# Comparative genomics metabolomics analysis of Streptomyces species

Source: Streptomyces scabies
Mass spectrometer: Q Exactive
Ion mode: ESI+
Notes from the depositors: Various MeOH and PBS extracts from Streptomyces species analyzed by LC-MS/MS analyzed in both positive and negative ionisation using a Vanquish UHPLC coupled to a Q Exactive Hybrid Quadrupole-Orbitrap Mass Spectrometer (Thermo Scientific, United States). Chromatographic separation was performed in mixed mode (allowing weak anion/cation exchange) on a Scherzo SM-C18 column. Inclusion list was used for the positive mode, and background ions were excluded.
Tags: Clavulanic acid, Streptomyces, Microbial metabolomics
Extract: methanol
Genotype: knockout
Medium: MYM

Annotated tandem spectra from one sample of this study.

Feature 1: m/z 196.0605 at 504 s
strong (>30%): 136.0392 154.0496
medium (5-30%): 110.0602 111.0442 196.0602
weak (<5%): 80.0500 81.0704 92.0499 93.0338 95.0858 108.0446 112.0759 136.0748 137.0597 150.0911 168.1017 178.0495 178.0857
Ion formula C9H10NO4+; adduct and structure open. Likely class: Benzene and substituted derivatives.
Peaks: 196.0602 C9H10NO4+ (precursor); 154.0496 C7H8NO3+ (loss of C2H2O); 136.0392 C7H6NO2+ (loss of C2H4O2); 111.0442 C6H7O2+ (loss of C3H3NO2); 110.0602 C6H8NO+ (loss of C3H2O3)

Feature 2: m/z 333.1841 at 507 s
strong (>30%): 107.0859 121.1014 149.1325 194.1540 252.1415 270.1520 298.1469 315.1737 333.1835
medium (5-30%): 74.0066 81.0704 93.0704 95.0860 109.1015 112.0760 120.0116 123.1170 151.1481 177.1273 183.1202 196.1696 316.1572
Ion C15H29N2O4S+, likely [M+H]+ of C15H28N2O4S; structure open. Likely class: Carboxylic acids and derivatives.
Peaks: 333.1835 C15H29N2O4S+ (precursor); 316.1572 C15H26NO4S+ (loss of NH3); 315.1737 C15H27N2O3S+ (loss of H2O); 298.1469 C15H24NO3S+ (loss of H2O + NH3); 270.1520 C14H24NO2S+ (loss of CH5NO2); 252.1415 C14H22NOS+ (loss of CH7NO3); 196.1696 C12H22NO+ (loss of C3H7NO3S); 194.1540 C12H20NO+ (loss of C3H9NO3S); 183.1202 C11H19S+ (loss of C4H10N2O4); 177.1273 C12H17O+ (loss of C3H12N2O3S); 151.1481 C11H19+ (loss of C4H10N2O4S); 149.1325 C11H17+ (loss of C4H12N2O4S); 123.1170 C9H15+; 121.1014 C9H13+; 120.0116 C3H6NO2S+; 112.0760 C6H10NO+; 109.1015 C8H13+; 107.0859 C8H11+; 95.0860 C7H11+; 93.0704 C7H9+; 81.0704 C6H9+; 74.0066 C2H4NS+

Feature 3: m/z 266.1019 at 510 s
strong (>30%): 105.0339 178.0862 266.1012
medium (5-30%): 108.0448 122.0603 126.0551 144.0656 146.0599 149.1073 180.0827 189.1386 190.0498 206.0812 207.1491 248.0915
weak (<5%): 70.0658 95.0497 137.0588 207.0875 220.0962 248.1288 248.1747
Ion formula C13H16NO5+; adduct and structure open.
Possible structures (probability): O=C(NC1C(O)OC(CO)C(O)C1O)c1ccccc1 as [M+H-H2O]+: 0.30; 2-benzamidohexanedioic acid, O=C(O)CCCC(NC(=O)c1ccccc1)C(=O)O as [M+H]+: 0.22; something else: 0.48
Peaks: 266.1012 C13H16NO5+ (precursor); 248.0915 C13H14NO4+ (loss of H2O); 220.0962 C12H14NO3+ (loss of CH2O2); 206.0812 C11H12NO3+ (loss of C2H4O2); 190.0498 C10H8NO3+ (loss of C3H8O2); 178.0862 C10H12NO2+ (loss of C3H4O3); 146.0599 C9H8NO+ (loss of C4H8O4); 144.0656 C6H10NO3+ (loss of C7H6O2); 126.0551 C6H8NO2+ (loss of C7H8O3); 122.0603 C7H8NO+ (loss of C6H8O4); 108.0448 C6H6NO+ (loss of C7H10O4); 105.0339 C7H5O+ (loss of C6H11NO4); 95.0497 C6H7O+ (loss of C7H9NO4); 70.0658 C4H8N+ (loss of C9H8O5)
